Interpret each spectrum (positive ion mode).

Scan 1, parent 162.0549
m=64.9706 i=8
m=84.9595 i=38
m=91.0539 i=10 C7H7+ (C2HNO2 lost)
m=106.1049 i=9
m=116.0494 i=78 C8H6N+ (CH2O2 lost)
m=116.9660 i=8
m=119.0849 i=11
m=133.1012 i=10
m=134.0599 i=111 C8H8NO+ (CO lost)
m=139.9821 i=31
m=144.0441 i=110 C9H6NO+ (H2O lost)
m=145.0278 i=11 C9H5O2+ (NH3 lost)
m=162.0549 i=999 precursor
Annotation: Likely formula C9H7NO2 ([M+H]+, ion C9H8NO2+). Estimated probability 0.92. Retention time: 124 s.

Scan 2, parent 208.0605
m=129.8998 i=22
m=133.0374 i=25
m=149.0597 i=97 C9H9O2+ (CHNO2 lost)
m=149.0958 i=23
m=162.0549 i=999 C9H8NO2+ (CH2O2 lost)
m=184.9684 i=31
m=208.0603 i=183 precursor
Annotation: Likely formula C10H9NO4 ([M+H]+, ion C10H10NO4+). Estimated probability 0.90. Retention time: 129 s.

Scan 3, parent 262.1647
m=70.0654 i=154 C4H8N+
m=72.9157 i=21
m=81.0699 i=23
m=84.0804 i=24
m=86.0965 i=47 C5H12N+
m=87.1002 i=23
m=88.0392 i=39
m=107.0492 i=31
m=116.0705 i=654 C5H10NO2+
m=120.0807 i=716 C8H10N+
m=145.1013 i=35
m=166.1229 i=89 C10H16NO+ (C2H8O4 lost)
m=182.1544 i=189 C11H20NO+ (CH4O4 lost)
m=184.1331 i=999 C10H18NO2+ (C2H6O3 lost)
m=202.1418 i=27
m=208.1344 i=30
m=226.1432 i=232 C12H20NO3+ (2 H2O lost)
m=244.1554 i=40
m=262.1650 i=332 precursor
Annotation: Likely formula C12H23NO5 ([M+H]+, ion C12H24NO5+). Estimated probability 0.99. Retention time: 132 s.

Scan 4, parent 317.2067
m=52.9182 i=44
m=84.0808 i=999 C5H10N+
m=86.0965 i=61 C5H12N+
m=96.9437 i=52
m=129.1018 i=455 C6H13N2O+
m=130.0862 i=322 C6H12NO2+
m=132.0293 i=123 C4H6NO4+
m=147.1127 i=104 C6H15N2O2+
m=173.1115 i=60
m=204.0286 i=67
m=281.1856 i=225 C15H25N2O3+ (2 H2O lost)
m=300.1222 i=115
m=317.2074 i=683 precursor
Annotation: Likely formula C15H28N2O5 ([M+H]+, ion C15H29N2O5+). Estimated probability 0.98. Retention time: 133 s.
Ranked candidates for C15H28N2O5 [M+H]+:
- 9-[[(1S)-5-amino-1-carboxypentyl]amino]-9-oxononanoic acid, NCCCCC(NC(=O)CCCCCCCC(=O)O)C(=O)O (in silico): 17%
- 9-[[(5S)-5-amino-5-carboxypentyl]amino]-9-oxononanoic acid, NC(CCCCNC(=O)CCCCCCCC(=O)O)C(=O)O: 11%
- none of these: 72%

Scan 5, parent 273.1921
m=55.0546 i=98 C4H7+
m=74.1009 i=55
m=84.0810 i=95 C5H10N+
m=86.0966 i=135 C5H12N+
m=100.0759 i=93 C5H10NO+
m=103.0538 i=102 C8H7+
m=112.0756 i=103 C6H10NO+
m=126.0550 i=113 C6H8NO2+
m=160.0961 i=126 C7H14NO3+
m=160.1081 i=662 C6H14N3O2+
m=168.1379 i=153 C10H18NO+
m=214.1432 i=514 C11H20NO3+ (CH5N3 lost)
m=273.1913 i=999 precursor
Annotation: Likely formula C12H24N4O3 ([M+H]+, ion C12H25N4O3+). Estimated probability 0.93. Retention time: 133 s.
Ranked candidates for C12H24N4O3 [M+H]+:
- CCC(C)C(NC(=O)CCCCNC(=N)N)C(=O)O (in silico): 18%
- CC(C)CC(NC(=O)CCCCNC(=N)N)C(=O)O (in silico): 4%
- none of these: 78%

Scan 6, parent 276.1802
m=70.0653 i=21
m=72.0445 i=32
m=138.0544 i=25
m=198.1492 i=113 C11H20NO2+ (C2H6O3 lost)
m=216.1593 i=999 C11H22NO3+ (C2H4O2 lost)
m=217.1629 i=24
m=276.1801 i=364 precursor
Annotation: Likely formula C13H25NO5 ([M+H]+, ion C13H26NO5+). Estimated probability 0.95. Retention time: 134 s.

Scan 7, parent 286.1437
m=55.0548 i=82 C4H7+
m=55.9965 i=64
m=84.0807 i=70 C5H10N+
m=101.0597 i=98 C5H9O2+
m=150.0608 i=61
m=151.1070 i=58
m=155.8534 i=67
m=166.1250 i=62
m=186.0909 i=521 C12H12NO+
m=214.0964 i=85
m=286.1436 i=999 precursor
Annotation: Ion formula C17H20NO3+; adduct and structure open. Estimated probability 0.98. Retention time: 134 s.

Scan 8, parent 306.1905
m=57.9815 i=32
m=62.0606 i=164 C2H8NO+
m=70.0654 i=45 C4H8N+
m=72.0448 i=62 C3H6NO+
m=81.9465 i=37
m=132.0651 i=146 C5H10NO3+
m=168.2066 i=41
m=210.1479 i=479 C12H20NO2+ (C2H8O4 lost)
m=228.1588 i=747 C12H22NO3+ (C2H6O3 lost)
m=244.1908 i=88 C13H26NO3+ (CH2O3 lost)
m=246.1695 i=983 C12H24NO4+ (C2H4O2 lost)
m=252.1585 i=282 C14H22NO3+ (3 H2O lost)
m=270.1704 i=197 C14H24NO4+ (2 H2O lost)
m=288.1799 i=88 C14H26NO5+ (H2O lost)
m=306.1917 i=999 precursor
Annotation: Likely formula C14H27NO6 ([M+H]+, ion C14H28NO6+). Estimated probability 0.99. Retention time: 136 s.

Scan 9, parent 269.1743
m=81.0699 i=284
m=93.0698 i=286 C7H9+
m=95.0854 i=291 C7H11+
m=105.0698 i=206 C8H9+
m=107.0854 i=312 C8H11+
m=109.1010 i=295 C8H13+
m=133.1010 i=327 C10H13+
m=135.0802 i=380 C9H11O+
m=147.1168 i=212 C11H15+
m=151.1117 i=319 C10H15O+
m=163.1480 i=153 C12H19+
m=173.1323 i=306 C13H17+ (C2H8O4 lost)
m=175.1114 i=211 C12H15O+ (C3H10O3 lost)
m=179.1066 i=436 C11H15O2+ (C4H10O2 lost)
m=187.1481 i=259 C14H19+ (CH6O4 lost)
m=191.1428 i=393 C13H19O+ (C2H6O3 lost)
m=193.1221 i=330 C12H17O2+ (C3H8O2 lost)
m=205.1582 i=228 C14H21O+ (CH2O2 + H2O lost)
m=215.1431 i=327 C15H19O+ (3 H2O lost)
m=233.1534 i=613 C15H21O2+ (2 H2O lost)
m=251.1637 i=270 C15H23O3+ (H2O lost)
m=269.1737 i=999 precursor
Annotation: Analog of artemisinin (CC1CCC2C(C)C(=O)OC3OC4(C)CCC1C32OO4); mass difference -13.9793, +H2 -O. 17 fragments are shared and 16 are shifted. That gives C15H24O4 ([M+H]+). Treat the relationship as a lead only. Retention time: 140 s.

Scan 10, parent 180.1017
m=55.0547 i=297 C4H7+
m=59.0496 i=68 C3H7O+
m=80.0496 i=999 C5H6N+
m=81.0528 i=27
m=83.0492 i=141 C5H7O+ (C5H7NO lost)
m=94.0649 i=87 C6H8N+ (C4H6O2 lost)
m=101.0596 i=478 C5H9O2+ (C5H5N lost)
m=120.0805 i=45 C8H10N+ (C2H4O2 lost)
m=150.0913 i=99 C9H12NO+ (CH2O lost)
m=180.1017 i=721 precursor
Annotation: Ion formula C10H14NO2+; adduct and structure open. Estimated probability 1.00. Retention time: 141 s.
Ranked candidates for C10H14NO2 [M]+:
- carboxybutylpyridinium, O=C(O)CCCC[n+]1ccccc1: 29%
- none of these: 71%

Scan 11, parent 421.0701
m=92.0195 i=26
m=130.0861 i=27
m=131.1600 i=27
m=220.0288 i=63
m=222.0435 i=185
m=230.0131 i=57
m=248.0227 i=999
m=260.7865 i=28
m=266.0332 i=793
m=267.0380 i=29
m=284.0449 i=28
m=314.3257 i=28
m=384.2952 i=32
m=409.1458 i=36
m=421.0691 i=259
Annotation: Unassigned. Retention time: 143 s.

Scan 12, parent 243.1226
m=67.0545 i=208 C5H7+
m=81.0701 i=119 C6H9+
m=86.0965 i=58
m=91.0542 i=201 C7H7+
m=93.0697 i=150 C7H9+
m=95.0492 i=182 C6H7O+
m=95.0856 i=64 C7H11+
m=99.0439 i=62 C5H7O2+
m=107.0489 i=185 C7H7O+
m=109.1012 i=72 C8H13+
m=119.0853 i=129 C9H11+
m=133.1010 i=410 C10H13+
m=135.0800 i=63 C9H11O+
m=143.0856 i=80 C11H11+
m=151.1119 i=201 C10H15O+ (C2H4O4 lost)
m=161.0958 i=356 C11H13O+ (CH6O4 lost)
m=179.1068 i=255 C11H15O2+ (CH2O2 + H2O lost)
m=186.1484 i=236
m=189.0917 i=137 C12H13O2+ (3 H2O lost)
m=207.1019 i=144 C12H15O3+ (2 H2O lost)
m=215.0598 i=56
m=243.1221 i=999 precursor
Annotation: Best formula C12H18O5 as [M+H]+; not identified further. Retention time: 144 s.

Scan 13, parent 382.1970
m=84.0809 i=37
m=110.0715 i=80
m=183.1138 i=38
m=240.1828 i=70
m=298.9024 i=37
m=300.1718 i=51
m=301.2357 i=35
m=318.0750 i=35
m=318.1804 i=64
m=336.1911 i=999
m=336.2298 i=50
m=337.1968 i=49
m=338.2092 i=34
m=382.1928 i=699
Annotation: Not annotated. Retention time: 145 s.

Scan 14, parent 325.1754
m=55.0547 i=29 C4H7+
m=83.0492 i=12 C5H7O+
m=101.0596 i=35 C5H9O2+
m=112.0755 i=6 C6H10NO+
m=125.0708 i=12 C6H9N2O+
m=126.0548 i=18 C6H8NO2+
m=130.0860 i=7 C6H12NO2+
m=163.0865 i=6 C9H11N2O+
m=207.1125 i=102 C11H15N2O2+
m=225.1232 i=116 C11H17N2O3+
m=226.1272 i=6
m=307.1645 i=57 C16H23N2O4+ (H2O lost)
m=325.1752 i=999 precursor
Annotation: Ion formula probably C16H25N2O5+. Estimated probability 0.80. Retention time: 146 s.

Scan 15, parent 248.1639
m=55.0546 i=65 C4H7+
m=83.0494 i=16 C5H7O+
m=84.0806 i=19 C5H10N+
m=96.9209 i=9
m=101.0597 i=97 C5H9O2+
m=143.1061 i=10
m=147.0915 i=12
m=148.1118 i=324 C10H14N+
m=149.1150 i=14
m=155.1174 i=12
m=220.0293 i=12
m=222.0435 i=13
m=225.0920 i=25
m=225.1400 i=10
m=240.1396 i=18
m=248.1644 i=999 precursor
Annotation: Ion formula C15H22NO2+; adduct and structure open. Estimated probability 1.00. Retention time: 147 s.

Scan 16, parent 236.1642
m=55.0546 i=92 C4H7+
m=68.9380 i=13
m=83.0492 i=67 C5H7O+
m=87.9282 i=14
m=93.0700 i=16
m=101.0597 i=174 C5H9O2+
m=121.0645 i=18
m=123.0558 i=19
m=123.1476 i=14
m=136.1119 i=542 C9H14N+
m=140.8178 i=16
m=236.1641 i=999 precursor
Annotation: Ion formula C14H22NO2+; adduct and structure open. Estimated probability 1.00. Retention time: 148 s.

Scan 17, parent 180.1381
m=71.9669 i=55
m=79.0546 i=64 C6H7+
m=96.0808 i=129 C6H10N+ (C5H8O lost)
m=121.0645 i=825 C8H9O+ (C3H9N lost)
m=124.0757 i=999 C7H10NO+ (C4H8 lost)
m=134.0607 i=73
m=135.0807 i=78 C9H11O+ (C2H7N lost)
m=142.9491 i=66
m=176.1669 i=64
m=180.1376 i=612 precursor
Annotation: Ion formula C11H18NO+; adduct and structure open. Estimated probability 0.97. Retention time: 149 s.

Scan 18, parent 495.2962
m=56.0499 i=44 C3H6N+
m=58.0655 i=48 C3H8N+
m=84.0808 i=147 C5H10N+
m=98.0964 i=85 C6H12N+
m=100.0756 i=213 C5H10NO+
m=110.0962 i=18 C7H12N+
m=112.1120 i=261 C7H14N+
m=113.0709 i=42 C5H9N2O+
m=129.1383 i=50 C7H17N2+
m=155.1177 i=196 C8H15N2O+
m=171.1487 i=34 C9H19N2O+
m=213.0908 i=64 C14H13O2+
m=225.0907 i=88 C15H13O2+
m=253.0844 i=70 C14H11N3O2+•
m=271.0957 i=64 C16H15O4+
m=350.1750 i=41 C22H24NO3+
m=421.2106 i=80 C25H29N2O4+ (C3H10N2 lost)
m=452.2523 i=100 C26H34N3O4+ (C2H5N lost)
m=466.2695 i=207 C27H36N3O4+ (CH3N lost)
m=467.2713 i=17
m=478.2711 i=67 C28H36N3O4+ (NH3 lost)
m=495.2962 i=999 precursor
Annotation: Likely formula C28H38N4O4 ([M+H]+, ion C28H39N4O4+). Estimated probability 0.98. Retention time: 149 s.
Ranked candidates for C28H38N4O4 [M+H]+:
- O=C1CC2NCCCNCCCCN(CCCN1)C(=O)CCc1ccc(O)c(c1)Oc1ccc2cc1 (in silico): 18%
- none of these: 82%

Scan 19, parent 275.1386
m=70.0657 i=47 C4H8N+
m=83.9859 i=47
m=84.0807 i=604 C5H10N+
m=88.0397 i=53 C3H6NO2+
m=91.9099 i=60
m=101.0600 i=89 C5H9O2+
m=109.0816 i=44
m=112.0756 i=992 C6H10NO+
m=130.0652 i=80 C9H8N+
m=130.0861 i=772 C6H12NO2+
m=140.0704 i=999 C7H10NO2+
m=157.0767 i=55 C10H9N2+
m=160.0604 i=54
m=213.7720 i=44
m=229.9707 i=54
m=257.1278 i=442 C15H17N2O2+ (H2O lost)
m=275.1402 i=209 precursor
Annotation: Likely formula C15H18N2O3 ([M+H]+, ion C15H19N2O3+). Estimated probability 0.96. Retention time: 150 s.
Ranked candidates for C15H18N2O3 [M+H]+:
- O=C(O)CCCCNCC(=O)c1c[nH]c2ccccc12 (in silico): 10%
- none of these: 90%

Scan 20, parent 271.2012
m=56.9478 i=27
m=58.9977 i=26
m=84.0803 i=37
m=107.0488 i=31
m=146.0615 i=39
m=154.0859 i=39
m=191.0694 i=46
m=192.1380 i=385 C12H18NO+ (C2H9NO2 lost)
m=197.1286 i=43 C10H17N2O2+ (C4H10O lost)
m=210.1485 i=999 C12H20NO2+ (C2H7NO lost)
m=253.1919 i=69 C14H25N2O2+ (H2O lost)
m=261.1991 i=42
m=271.2010 i=786 precursor
Annotation: Ion formula probably C14H27N2O3+. Estimated probability 0.50. Retention time: 154 s.

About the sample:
Source: Mus musculus
Mass spectrometer: Q Exactive
Sleep: ad libitum
Strain: C57BL/6N
Extract: methanol-water (1:1)
Treatment: MV
Method: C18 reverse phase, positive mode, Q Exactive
Material: stool
Time: pre sleep deprivation
Latitude and longitude as deposited: 42.06 N, 87.67 W
Title: ONR Primary - Stool
